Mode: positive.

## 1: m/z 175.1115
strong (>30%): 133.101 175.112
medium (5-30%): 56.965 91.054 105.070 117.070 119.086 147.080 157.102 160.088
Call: Fragment formulas: 147.080 C10H11O+, 133.101 C10H13+, 119.086 C9H11+, 105.070 C8H9+. The ion is C12H15O+. Confidence 0.99. RT = 1.0 min

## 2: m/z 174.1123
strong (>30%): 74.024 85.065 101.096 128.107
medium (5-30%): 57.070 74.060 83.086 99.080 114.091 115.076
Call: Peaks explained: 128.107 C7H14NO+, 101.096 C6H13O+, 85.065 C5H9O+, 74.024 C2H4NO2+. C8H16NO3+; most likely C8H15NO3 as [M+H]+. No structure assigned. Class: Carboxylic acids and derivatives. Confidence 0.96. RT = 0.6 min.
Chance of each structure for C8H15NO3 [M+H]+: 2-amino-4-oxooctanoic acid, CCCCC(=O)CC(N)C(=O)O (24%) | CC(C)CC(=O)CC(N)C(=O)O (in silico) (6%) | something else (70%)

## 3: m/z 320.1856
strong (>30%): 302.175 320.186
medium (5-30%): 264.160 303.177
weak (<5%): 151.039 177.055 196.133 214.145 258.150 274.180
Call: The ion is C18H26NO4+. Confidence 0.98. RT = 2.3 min.
Chance of each structure for C18H25NO4 [M+H]+: CC1=CC2(CCCCN3C(C4CC(C)C(=O)O4)CCC32)OC1=O (19%) | something else (81%)

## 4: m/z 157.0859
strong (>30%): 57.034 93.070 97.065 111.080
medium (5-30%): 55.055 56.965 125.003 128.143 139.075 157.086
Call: The ion is C8H13O3+. Confidence 1.00. RT = 1.1 min

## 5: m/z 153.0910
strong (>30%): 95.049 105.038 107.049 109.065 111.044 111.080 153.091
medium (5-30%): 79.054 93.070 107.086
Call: Assigned ions: 111.080 C7H11O+, 111.044 C6H7O2+, 109.065 C7H9O+, 107.049 C7H7O+, 95.049 C6H7O+, 93.070 C7H9+. The ion is C9H13O2+. Confidence 1.00. RT = 0.6 min

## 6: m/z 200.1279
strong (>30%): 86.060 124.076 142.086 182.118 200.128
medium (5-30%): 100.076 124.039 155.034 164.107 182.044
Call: The ion is C10H18NO3+. Confidence 0.99. RT = 0.4 min

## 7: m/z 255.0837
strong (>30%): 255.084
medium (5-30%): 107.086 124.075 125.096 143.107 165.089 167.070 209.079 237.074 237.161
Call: Fragments: 237.074 C10H14NaO5+, 165.089 C8H14NaO2+, 143.107 C8H15O2+. The ion is C10H16NaO6+. Confidence 0.94. RT = 0.5 min

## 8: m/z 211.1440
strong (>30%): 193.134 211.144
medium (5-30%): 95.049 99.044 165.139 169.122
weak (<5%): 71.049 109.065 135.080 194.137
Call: Fragment formulas: 193.134 C11H17N2O+, 169.122 C10H17O2+, 165.139 C10H17N2+, 109.065 C7H9O+, 99.044 C5H7O2+, 95.049 C6H7O+. C11H19N2O2+; most likely C11H18N2O2 as [M+H]+. No structure assigned. Confidence 0.99. RT = 2.0 min.
Chance of each structure for C11H18N2O2 [M+H]+: 8-(1H-imidazol-5-yl)octanoic acid, O=C(O)CCCCCCCc1cnc[nH]1 (49%) | something else (51%)

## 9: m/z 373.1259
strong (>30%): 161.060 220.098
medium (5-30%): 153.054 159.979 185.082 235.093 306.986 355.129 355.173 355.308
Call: Not annotated. RT = 2.1 min

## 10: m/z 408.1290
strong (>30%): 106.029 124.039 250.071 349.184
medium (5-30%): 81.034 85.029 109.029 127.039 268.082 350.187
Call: C19H22NO9+; most likely C19H21NO9 as [M+H]+. No structure assigned. Class: Organooxygen compounds. Confidence 0.97. RT = 2.5 min.
Chance of each structure for C19H21NO9 [M+H]+: COc1cc(O)ccc1OC1OC(COC(=O)c2cccnc2)C(O)C(O)C1O (in silico) (9%) | COc1cc(OC2OC(COC(=O)c3cccnc3)C(O)C(O)C2O)ccc1O (in silico) (3%) | something else (88%)

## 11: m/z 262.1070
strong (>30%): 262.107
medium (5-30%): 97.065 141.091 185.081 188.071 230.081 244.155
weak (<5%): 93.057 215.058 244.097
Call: Fragments: 230.081 C13H12NO3+, 141.091 C8H13O2+, 97.065 C6H9O+. C14H16NO4+; most likely C14H15NO4 as [M+H]+. No structure assigned. Confidence 0.73. RT = 0.4 min

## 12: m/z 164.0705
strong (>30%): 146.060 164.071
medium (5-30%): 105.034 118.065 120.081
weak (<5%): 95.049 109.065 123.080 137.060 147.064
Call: Main product ions: 146.060 C9H8NO+, 118.065 C8H8N+, 105.034 C7H5O+. C9H10NO2+; most likely C9H9NO2 as [M+H]+. No structure assigned. Confidence 0.91. RT = 0.5 min.
Chance of each structure for C9H9NO2 [M+H]+: 3-hydroxy-3-methyloxindole, CC1(O)C(=O)Nc2ccccc21 (9%) | 1H-azonine-2-carboxylic acid, O=C(O)c1ccccccc[nH]1 (4%) | something else (87%)

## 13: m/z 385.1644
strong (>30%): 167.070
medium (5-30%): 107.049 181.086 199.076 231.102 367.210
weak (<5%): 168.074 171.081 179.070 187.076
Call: Peaks explained: 231.102 C14H15O3+, 199.076 C13H11O2+, 181.086 C10H13O3+, 179.070 C10H11O3+, 167.070 C9H11O3+, 107.049 C7H7O+. The ion is C22H25O6+. Confidence 0.99. RT = 2.4 min

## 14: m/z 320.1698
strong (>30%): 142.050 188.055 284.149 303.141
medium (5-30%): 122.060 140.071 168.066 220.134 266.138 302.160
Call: C14H26NO7+; most likely C14H25NO7 as [M+H]+. No structure assigned. Confidence 0.95. RT = 2.0 min

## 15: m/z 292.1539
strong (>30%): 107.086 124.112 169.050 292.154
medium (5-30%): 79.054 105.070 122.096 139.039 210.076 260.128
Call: The ion is C16H22NO4+. Confidence 0.99. RT = 2.6 min

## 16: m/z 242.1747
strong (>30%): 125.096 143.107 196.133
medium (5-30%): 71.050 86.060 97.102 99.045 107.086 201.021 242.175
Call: Assigned ions: 196.133 C11H18NO2+, 143.107 C8H15O2+, 107.086 C8H11+, 97.102 C7H13+, 86.060 C4H8NO+, 71.050 C4H7O+. The ion is C13H24NO3+. Confidence 0.93. RT = 1.7 min

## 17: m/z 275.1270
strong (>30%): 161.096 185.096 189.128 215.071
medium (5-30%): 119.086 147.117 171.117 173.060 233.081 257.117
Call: Ion formula probably C16H19O4+. Another ion of the same compound would help confirm this. Confidence 0.77. RT = 2.6 min

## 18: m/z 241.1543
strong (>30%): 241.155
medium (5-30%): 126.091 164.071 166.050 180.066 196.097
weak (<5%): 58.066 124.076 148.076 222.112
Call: Peaks explained: 196.097 C10H14NO3+, 164.071 C9H10NO2+. C12H21N2O3+; most likely C12H17NO3 as [M+NH4]+. No structure assigned. Confidence 0.91. RT = 0.3 min

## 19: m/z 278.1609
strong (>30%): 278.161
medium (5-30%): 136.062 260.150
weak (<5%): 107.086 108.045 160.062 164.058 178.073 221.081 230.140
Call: Main product ions: 260.150 C13H18N5O+, 178.073 C7H8N5O+, 164.058 C6H6N5O+, 136.062 C5H6N5+, 108.045 C6H6NO+, 107.086 C8H11+. Ion formula probably C13H20N5O2+. Confidence 0.51. RT = 2.3 min.
Chance of each structure for C13H19N5O2 [M+H]+: CCCC=CC(O)C(CO)n1cnc2c(N)ncnc21 (in silico) (11%) | something else (89%)

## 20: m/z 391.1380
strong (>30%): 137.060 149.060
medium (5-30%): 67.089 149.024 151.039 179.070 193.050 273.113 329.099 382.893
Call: Ion formula probably C20H23O8+. Confidence 0.83. RT = 1.9 min

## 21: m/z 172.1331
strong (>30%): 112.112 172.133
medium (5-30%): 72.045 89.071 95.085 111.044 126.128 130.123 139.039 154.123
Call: Fragments: 154.123 C9H16NO+, 130.123 C7H16NO+, 126.128 C8H16N+, 112.112 C7H14N+, 95.085 C7H11+, 72.045 C3H6NO+. The ion is C9H18NO2+. Confidence 0.97. RT = 1.8 min

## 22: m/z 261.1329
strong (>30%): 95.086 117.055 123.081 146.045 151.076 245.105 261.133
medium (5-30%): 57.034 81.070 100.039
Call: The ion is C12H21O6+. Confidence 0.99. RT = 2.3 min

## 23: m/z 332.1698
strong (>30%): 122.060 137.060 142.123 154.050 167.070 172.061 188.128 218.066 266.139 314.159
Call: The ion is C15H26NO7+. Confidence 0.95. RT = 1.7 min

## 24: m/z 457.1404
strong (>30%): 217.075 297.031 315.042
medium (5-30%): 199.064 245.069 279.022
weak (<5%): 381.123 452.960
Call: Unknown. RT = 0.8 min

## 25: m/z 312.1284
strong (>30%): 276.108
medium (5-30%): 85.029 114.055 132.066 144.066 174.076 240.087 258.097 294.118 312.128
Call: C11H22NO9+; most likely C11H21NO9 as [M+H]+. No structure assigned. Confidence 0.99. RT = 0.3 min

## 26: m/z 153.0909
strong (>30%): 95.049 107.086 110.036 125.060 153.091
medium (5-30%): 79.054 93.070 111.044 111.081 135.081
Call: The ion is C9H13O2+. Confidence 1.00. RT = 2.0 min

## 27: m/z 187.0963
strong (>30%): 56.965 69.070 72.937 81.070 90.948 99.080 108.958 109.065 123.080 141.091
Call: C9H15O4+; most likely C9H14O4 as [M+H]+. No structure assigned. Confidence 0.94. RT = 0.7 min

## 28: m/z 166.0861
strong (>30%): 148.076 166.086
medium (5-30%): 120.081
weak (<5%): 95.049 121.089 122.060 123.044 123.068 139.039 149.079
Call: Assigned ions: 148.076 C9H10NO+, 123.044 C7H7O2+, 122.060 C7H8NO+, 120.081 C8H10N+. C9H12NO2+; most likely C9H11NO2 as [M+H]+. No structure assigned. Confidence 0.80. RT = 0.3 min

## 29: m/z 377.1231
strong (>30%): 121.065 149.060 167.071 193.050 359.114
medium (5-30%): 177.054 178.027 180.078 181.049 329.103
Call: C19H21O8+; most likely C19H20O8 as [M+H]+. No structure assigned. Confidence 0.82. RT = 2.5 min

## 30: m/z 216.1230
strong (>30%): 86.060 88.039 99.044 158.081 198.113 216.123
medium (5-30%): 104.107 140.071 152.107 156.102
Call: Assigned ions: 158.081 C7H12NO3+, 99.044 C5H7O2+, 86.060 C4H8NO+. C10H18NO4+; most likely C10H17NO4 as [M+H]+. No structure assigned. Confidence 0.91. RT = 0.4 min

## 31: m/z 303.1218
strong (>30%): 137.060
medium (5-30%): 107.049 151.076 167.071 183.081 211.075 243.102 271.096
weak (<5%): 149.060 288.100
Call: Main product ions: 271.096 C16H15O4+, 211.075 C14H11O2+, 183.081 C13H11O+, 167.071 C9H11O3+, 137.060 C8H9O2+, 107.049 C7H7O+. The ion is C17H19O5+. Confidence 1.00. RT = 1.9 min.
Chance of each structure for C17H18O5 [M+H]+: COc1cc(C2Oc3cc(OC)c(O)cc3C2C)ccc1O (9%) | Griffithane D, COC1=CC(=O)C(CCCc2ccc(O)c(OC)c2)=CC1=O (8%) | COC1=CC(=O)C(C(C)Cc2ccc(OC)c(O)c2)=CC1=O (5%) | something else (78%)

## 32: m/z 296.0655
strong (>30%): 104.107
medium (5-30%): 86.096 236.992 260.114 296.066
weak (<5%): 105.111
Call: Peaks explained: 236.992 C5H11KO6P+, 104.107 C5H14NO+, 86.096 C5H12N+. C8H20NO6P, seen as [M+K]+; assigned to Glycero-3-phosphocholine, C[N+](C)(C)CCOP(=O)([O-])OCC(O)CO. Class: Glycerophospholipids. Confidence 0.95. RT = 0.3 min.
Chance of each structure for C8H20NO6P [M+K]+: Glycero-3-phosphocholine, C[N+](C)(C)CCOP(=O)([O-])OCC(O)CO (95%) | something else (5%)

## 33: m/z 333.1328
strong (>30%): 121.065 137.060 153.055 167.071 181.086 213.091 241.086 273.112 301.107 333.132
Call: The ion is C18H21O6+. Confidence 1.00. RT = 2.1 min

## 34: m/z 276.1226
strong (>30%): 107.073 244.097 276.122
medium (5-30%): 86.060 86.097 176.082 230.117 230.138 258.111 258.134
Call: C15H18NO4+; most likely C15H17NO4 as [M+H]+. No structure assigned. Confidence 0.81. RT = 0.4 min

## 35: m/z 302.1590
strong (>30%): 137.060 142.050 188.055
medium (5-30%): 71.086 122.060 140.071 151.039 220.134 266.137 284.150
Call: Fragments: 188.055 C7H10NO5+, 142.050 C6H8NO3+, 140.071 C7H10NO2+, 137.060 C8H9O2+. The ion is C14H24NO6+. Confidence 0.94. RT = 2.0 min

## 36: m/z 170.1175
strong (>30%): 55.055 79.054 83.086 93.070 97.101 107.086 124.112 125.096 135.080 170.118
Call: The ion is C9H16NO2+. Confidence 1.00. RT = 2.6 min

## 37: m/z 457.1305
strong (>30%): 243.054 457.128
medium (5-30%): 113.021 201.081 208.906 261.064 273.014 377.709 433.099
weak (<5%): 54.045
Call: Unknown. RT = 2.1 min

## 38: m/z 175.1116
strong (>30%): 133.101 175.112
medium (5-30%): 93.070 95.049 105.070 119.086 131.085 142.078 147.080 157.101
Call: The ion is C12H15O+. Confidence 1.00. RT = 2.2 min

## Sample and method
MS platform: Q Exactive
Sample: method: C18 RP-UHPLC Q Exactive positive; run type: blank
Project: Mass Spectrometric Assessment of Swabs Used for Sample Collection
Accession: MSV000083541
